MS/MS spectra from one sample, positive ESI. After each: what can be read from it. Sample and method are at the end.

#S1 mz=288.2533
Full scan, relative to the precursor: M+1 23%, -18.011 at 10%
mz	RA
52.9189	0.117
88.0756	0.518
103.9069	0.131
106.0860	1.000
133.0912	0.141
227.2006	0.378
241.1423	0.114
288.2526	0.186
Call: [M+H]+ of C16H33NO3: Lauryl diethanolamide, CCCCCCCCCCCC(=O)N(CCO)CCO, or an isomer much like it. Class: Fatty Acyls. Observed at 930 s. Collision energy 30.
Annotated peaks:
  288.2526 precursor
  227.2006 C14H27O2+ (C2H7NO lost)
  106.0860 C4H12NO2+ (C12H22O lost)
  88.0756 C4H10NO+
Structure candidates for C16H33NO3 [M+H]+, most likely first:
  Lauryl diethanolamide, CCCCCCCCCCCC(=O)N(CCO)CCO: 0.16
  something else: 0.84

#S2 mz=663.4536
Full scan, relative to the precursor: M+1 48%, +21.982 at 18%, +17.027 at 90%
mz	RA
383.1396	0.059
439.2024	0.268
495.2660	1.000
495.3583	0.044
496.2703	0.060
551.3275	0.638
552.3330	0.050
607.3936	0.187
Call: Putatively Tris(2,4-di-tert-butylphenyl)phosphate (C42H63O4P, [M+H]+): CC(C)(C)c1ccc(OP(=O)(Oc2ccc(C(C)(C)C)cc2C(C)(C)C)Oc2ccc(C(C)(C)C)cc2C(C)(C)C)c(C(C)(C)C)c1. Class: Organic acids and derivatives > Organic phosphoric acids and derivatives. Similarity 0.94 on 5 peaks. Observed at 930 s. Collision energy 30.
Annotated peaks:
  551.3275 C34H48O4P+ (C8H16 lost)
  495.2660 C30H40O4P+ (C12H24 lost)
  439.2024 C26H32O4P+
  383.1396 C22H24O4P+

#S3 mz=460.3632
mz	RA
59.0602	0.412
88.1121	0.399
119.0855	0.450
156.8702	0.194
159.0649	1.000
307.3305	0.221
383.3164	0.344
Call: Composition C25H50NO6+; not identified further. Observed at 930 s. Collision energy 30.
Annotated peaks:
  159.0649 C7H11O4+
  119.0855 C9H11+

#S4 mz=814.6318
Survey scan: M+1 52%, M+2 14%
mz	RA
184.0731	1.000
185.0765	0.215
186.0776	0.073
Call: [M+H]+ of PC 38:2, C46H88NO8P (rule-based lipid annotation). Only the total of carbons and double bonds is known. Observed at 930 s. Collision energy 30.
Annotated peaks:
  184.0731 C5H15NO4P+

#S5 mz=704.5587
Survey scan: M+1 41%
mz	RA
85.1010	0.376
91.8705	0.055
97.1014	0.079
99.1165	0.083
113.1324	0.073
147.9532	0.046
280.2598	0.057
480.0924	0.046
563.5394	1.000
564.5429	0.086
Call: Composition C39H79NO7P+; not identified further. Class: Glycerophospholipids. Observed at 931 s. Collision energy 30.
Annotated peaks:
  563.5394 C37H71O3+ (C2H8NO4P lost)
  113.1324 C8H17+
  99.1165 C7H15+
  97.1014 C7H13+
  85.1010 C6H13+

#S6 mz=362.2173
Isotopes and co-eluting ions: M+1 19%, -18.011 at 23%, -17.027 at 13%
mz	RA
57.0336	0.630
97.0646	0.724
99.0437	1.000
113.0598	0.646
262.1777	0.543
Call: Best ion formula, uncertain: C17H32NO7+. Observed at 931 s. Collision energy 30.
Annotated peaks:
  113.0598 C6H9O2+
  99.0437 C5H7O2+
  97.0646 C6H9O+
  57.0336 C3H5O+

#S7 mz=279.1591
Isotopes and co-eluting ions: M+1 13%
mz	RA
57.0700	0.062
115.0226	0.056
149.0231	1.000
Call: Composition C16H23O4+; not identified further. Class: Benzene and substituted derivatives. Observed at 931 s. Collision energy 30.
Annotated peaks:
  149.0231 C8H5O3+ (C8H18O lost)
  57.0700 C4H9+
Structure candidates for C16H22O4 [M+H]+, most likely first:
  Dibutyl phthalate, CCCCOC(=O)c1ccccc1C(=O)OCCCC: 0.32
  Diisobutyl phthalate, CC(C)COC(=O)c1ccccc1C(=O)OCC(C)C: 0.10
  Octyl hydrogen phthalate, CCCCCCCCOC(=O)c1ccccc1C(=O)O: 0.07
  MEHP, CCCCC(CC)COC(=O)c1ccccc1C(=O)O: 0.04
  something else: 0.47

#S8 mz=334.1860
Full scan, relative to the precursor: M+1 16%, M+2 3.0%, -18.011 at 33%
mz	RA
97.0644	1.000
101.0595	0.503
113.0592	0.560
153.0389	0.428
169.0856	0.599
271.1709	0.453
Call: Best ion formula, uncertain: C15H28NO7+. Observed at 931 s. Collision energy 30.
Annotated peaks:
  169.0856 C9H13O3+ (C6H15NO4 lost)
  153.0389 C4H9O6+ (C11H19NO lost)
  113.0592 C6H9O2+
  101.0595 C5H9O2+
  97.0644 C6H9O+

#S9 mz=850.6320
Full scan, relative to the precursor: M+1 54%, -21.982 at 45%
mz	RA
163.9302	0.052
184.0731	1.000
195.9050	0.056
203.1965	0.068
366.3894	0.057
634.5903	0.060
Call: Composition C49H89NO8P+; not identified further. Class: Glycerophospholipids. Observed at 931 s. Collision energy 30.
Annotated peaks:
  184.0731 C5H15NO4P+

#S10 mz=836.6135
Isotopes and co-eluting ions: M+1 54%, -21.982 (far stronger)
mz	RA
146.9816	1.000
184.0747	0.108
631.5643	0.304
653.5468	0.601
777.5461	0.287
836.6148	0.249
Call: [M+Na]+ of PC 38:2, C46H88NO8P. This ion alone may not settle the call. Observed at 931 s. Collision energy 30.
Annotated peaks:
  836.6148 precursor
  631.5643 C41H75O4+
  184.0747 C12H10NO+
  146.9816 C2H5NaO4P+

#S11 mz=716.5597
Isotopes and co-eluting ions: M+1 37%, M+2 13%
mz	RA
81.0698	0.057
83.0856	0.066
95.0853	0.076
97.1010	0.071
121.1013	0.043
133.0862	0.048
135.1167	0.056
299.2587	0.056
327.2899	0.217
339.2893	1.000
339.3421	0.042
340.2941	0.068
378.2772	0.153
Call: Composition C40H79NO7P+; not identified further. Class: Glycerophospholipids. Observed at 932 s. Collision energy 30.
Annotated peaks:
  378.2772 C19H41NO4P+
  339.2893 C21H39O3+
  135.1167 C10H15+
  121.1013 C9H13+
  97.1010 C7H13+
  95.0853 C7H11+
  83.0856 C6H11+
  81.0698 C6H9+

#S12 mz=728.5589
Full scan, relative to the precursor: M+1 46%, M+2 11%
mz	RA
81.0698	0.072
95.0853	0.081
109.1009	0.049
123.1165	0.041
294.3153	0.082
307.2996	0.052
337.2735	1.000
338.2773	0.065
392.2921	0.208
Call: Composition C41H79NO7P+; not identified further. Class: Glycerophospholipids. Observed at 932 s. Collision energy 30.
Annotated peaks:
  392.2921 C20H43NO4P+
  337.2735 C21H37O3+
  307.2996 C21H39O+
  294.3153 C20H40N+
  123.1165 C9H15+
  109.1009 C8H13+
  95.0853 C7H11+
  81.0698 C6H9+

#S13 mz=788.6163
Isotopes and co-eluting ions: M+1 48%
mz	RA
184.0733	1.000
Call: Likely formula C44H86NO8P ([M+H]+, ion C44H87NO8P+). Class: Glycerophospholipids. Observed at 932 s. Collision energy 30.
Annotated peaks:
  184.0733 C5H15NO4P+

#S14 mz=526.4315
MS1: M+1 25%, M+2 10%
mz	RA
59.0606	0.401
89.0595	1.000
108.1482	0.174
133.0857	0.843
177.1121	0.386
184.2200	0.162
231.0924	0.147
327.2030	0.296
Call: Likely formula C27H56O8 ([M+NH4]+, ion C27H60NO8+). Class: Organooxygen compounds. Observed at 932 s. Collision energy 30.
Structure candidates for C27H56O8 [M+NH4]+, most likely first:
  CCCCCCCCCCCCCOCCOCCOCCOCCOCCOCCOCCO: 0.19
  CCCCCCCCCCCC(C)OCCOCCOCCOCCOCCOCCOCCO (in silico): 0.10
  something else: 0.71

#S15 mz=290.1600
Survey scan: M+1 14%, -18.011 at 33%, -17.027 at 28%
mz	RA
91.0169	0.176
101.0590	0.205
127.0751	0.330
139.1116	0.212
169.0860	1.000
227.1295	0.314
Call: Composition C13H24NO6+; not identified further. Observed at 933 s. Collision energy 30.
Annotated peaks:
  169.0860 C9H13O3+ (C4H11NO3 lost)
  139.1116 C9H15O+ (C4H9NO5 lost)
  127.0751 C7H11O2+ (C6H13NO4 lost)
  101.0590 C5H9O2+ (C8H15NO4 lost)

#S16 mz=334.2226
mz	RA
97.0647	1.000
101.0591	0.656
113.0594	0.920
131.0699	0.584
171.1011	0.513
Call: Composition C16H32NO6+; not identified further. Observed at 933 s. Collision energy 30.
Annotated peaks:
  171.1011 C9H15O3+ (C7H17NO3 lost)
  131.0699 C6H11O3+
  113.0594 C6H9O2+
  101.0591 C5H9O2+
  97.0647 C6H9O+

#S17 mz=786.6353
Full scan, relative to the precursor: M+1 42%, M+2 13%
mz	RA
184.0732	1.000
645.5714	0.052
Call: Composition C45H89NO7P+; not identified further. Class: Glycerophospholipids. Observed at 933 s. Collision energy 30.
Annotated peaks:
  184.0732 C5H15NO4P+

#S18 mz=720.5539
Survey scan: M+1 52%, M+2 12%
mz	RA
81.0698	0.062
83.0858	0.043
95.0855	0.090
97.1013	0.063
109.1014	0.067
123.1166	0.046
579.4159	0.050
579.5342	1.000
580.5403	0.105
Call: [M+H]+ of PE 34:0, C39H78NO8P (rule-based lipid annotation). Only the total of carbons and double bonds is known. Observed at 934 s. Collision energy 30.
Annotated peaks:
  579.5342 C37H71O4+ (C2H8NO4P lost)
  123.1166 C9H15+
  109.1014 C8H13+
  97.1013 C7H13+
  95.0855 C7H11+
  83.0858 C6H11+
  81.0698 C6H9+

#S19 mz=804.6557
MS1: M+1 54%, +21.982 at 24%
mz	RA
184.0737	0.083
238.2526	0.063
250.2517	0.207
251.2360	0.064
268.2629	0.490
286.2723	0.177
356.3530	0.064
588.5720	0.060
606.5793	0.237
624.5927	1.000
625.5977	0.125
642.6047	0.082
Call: [M+H]+ of HexCer 39:0;O4, C45H89NO10. Observed at 935 s. Collision energy 30.
Annotated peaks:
  624.5927 C39H78NO4+ (C6H12O6 lost)
  606.5793 C39H76NO3+ (C6H14O7 lost)
  268.2629 C17H34NO+
  251.2360 C17H31O+
  250.2517 C17H32N+
  238.2526 C16H32N+

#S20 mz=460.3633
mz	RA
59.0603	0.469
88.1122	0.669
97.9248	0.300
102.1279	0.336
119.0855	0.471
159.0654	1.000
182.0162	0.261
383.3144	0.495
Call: Composition C25H50NO6+; not identified further. Class: Glycerolipids. Observed at 936 s. Collision energy 30.
Annotated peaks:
  383.3144 C23H43O4+ (C2H7NO2 lost)
  159.0654 C7H11O4+
  119.0855 C9H11+

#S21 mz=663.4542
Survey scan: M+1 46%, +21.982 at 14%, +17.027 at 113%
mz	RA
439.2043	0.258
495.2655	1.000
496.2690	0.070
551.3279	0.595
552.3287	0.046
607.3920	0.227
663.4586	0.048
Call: Neutral formula C42H63O4P ([M+H]+); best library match Tris(2,4-di-tert-butylphenyl)phosphate, SMILES CC(C)(C)c1ccc(OP(=O)(Oc2ccc(C(C)(C)C)cc2C(C)(C)C)Oc2ccc(C(C)(C)C)cc2C(C)(C)C)c(C(C)(C)C)c1. A positional isomer or stereoisomer could give the same spectrum. (Organic acids and derivatives / Organic phosphoric acids and derivatives). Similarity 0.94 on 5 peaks. Observed at 936 s. Collision energy 30.
Annotated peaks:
  663.4586 precursor
  551.3279 C34H48O4P+ (C8H16 lost)
  495.2655 C30H40O4P+ (C12H24 lost)

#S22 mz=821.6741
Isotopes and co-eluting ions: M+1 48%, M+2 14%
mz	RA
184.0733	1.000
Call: Composition C45H94N2O8P+; not identified further. Class: Glycerophospholipids. Observed at 937 s. Collision energy 30.
Annotated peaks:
  184.0733 C5H15NO4P+

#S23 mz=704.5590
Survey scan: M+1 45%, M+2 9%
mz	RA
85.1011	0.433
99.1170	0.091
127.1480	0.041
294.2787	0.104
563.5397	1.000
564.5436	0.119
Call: Likely formula C39H78NO7P ([M+H]+, ion C39H79NO7P+). Class: Glycerophospholipids. Observed at 937 s. Collision energy 30.
Annotated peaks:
  563.5397 C37H71O3+ (C2H8NO4P lost)
  294.2787 C19H36NO+
  127.1480 C9H19+
  99.1170 C7H15+
  85.1011 C6H13+

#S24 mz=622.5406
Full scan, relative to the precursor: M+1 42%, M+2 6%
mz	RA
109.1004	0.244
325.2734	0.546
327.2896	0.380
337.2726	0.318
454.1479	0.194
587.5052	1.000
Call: Lipid: DG 35:3 (C38H68O5, [M+NH4]+). Only the total of carbons and double bonds is known. Observed at 937 s. Collision energy 30.
Annotated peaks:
  337.2726 C21H37O3+
  327.2896 C20H39O3+
  325.2734 C20H37O3+
  109.1004 C8H13+

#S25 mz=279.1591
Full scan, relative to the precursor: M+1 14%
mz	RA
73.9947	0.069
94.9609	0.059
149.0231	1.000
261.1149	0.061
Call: Composition C16H23O4+; not identified further. Class: Benzene and substituted derivatives. Observed at 937 s. Collision energy 30.
Annotated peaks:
  149.0231 C8H5O3+ (C8H18O lost)
Structure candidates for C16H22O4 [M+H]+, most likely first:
  Dibutyl phthalate, CCCCOC(=O)c1ccccc1C(=O)OCCCC: 0.26
  Diisobutyl phthalate, CC(C)COC(=O)c1ccccc1C(=O)OCC(C)C: 0.04
  Octyl hydrogen phthalate, CCCCCCCCOC(=O)c1ccccc1C(=O)O: 0.04
  MEHP, CCCCC(CC)COC(=O)c1ccccc1C(=O)O: 0.03
  something else: 0.63

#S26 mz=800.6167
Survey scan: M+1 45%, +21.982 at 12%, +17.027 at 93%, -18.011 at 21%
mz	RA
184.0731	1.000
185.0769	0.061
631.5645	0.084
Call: Composition C45H87NO8P+; not identified further. Class: Glycerophospholipids. Observed at 937 s. Collision energy 30.
Annotated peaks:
  631.5645 C41H75O4+ (C4H12NO4P lost)
  184.0731 C5H15NO4P+

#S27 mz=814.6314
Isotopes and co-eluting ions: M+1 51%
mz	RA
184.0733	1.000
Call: Likely formula C46H88NO8P ([M+H]+, ion C46H89NO8P+). Class: Glycerophospholipids. Observed at 938 s. Collision energy 30.
Annotated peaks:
  184.0733 C5H15NO4P+

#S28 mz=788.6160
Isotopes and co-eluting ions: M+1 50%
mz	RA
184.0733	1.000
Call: Likely formula C44H86NO8P ([M+H]+, ion C44H87NO8P+). Class: Glycerophospholipids. Observed at 938 s. Collision energy 30.
Annotated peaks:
  184.0733 C5H15NO4P+

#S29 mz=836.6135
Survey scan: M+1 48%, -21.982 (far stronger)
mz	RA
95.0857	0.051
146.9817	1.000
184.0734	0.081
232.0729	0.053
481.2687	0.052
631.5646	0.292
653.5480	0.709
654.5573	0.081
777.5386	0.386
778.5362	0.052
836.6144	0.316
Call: [M+Na]+ of PC 38:2, C46H88NO8P. This ion alone may not settle the call. Observed at 938 s. Collision energy 30.
Annotated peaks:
  836.6144 precursor
  778.5362 C42H78NNaO8P+ (C4H10 lost)
  777.5386 C43H79NaO8P+ (C3H9N lost)
  631.5646 C41H75O4+
  481.2687 C24H43NaO6P+
  146.9817 C2H5NaO4P+
  95.0857 C7H11+

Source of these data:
MS platform: Thermo Orbitrap ID-X Tribrid
Run type: pooled QC
Method: positive mode lipidomics, C18
Sample: material: Worms; chromatography: Reversed phase; Thermo Accucore Vanquish C18+ UHPLC (100 x 2.1mm, 1.5um)
Title: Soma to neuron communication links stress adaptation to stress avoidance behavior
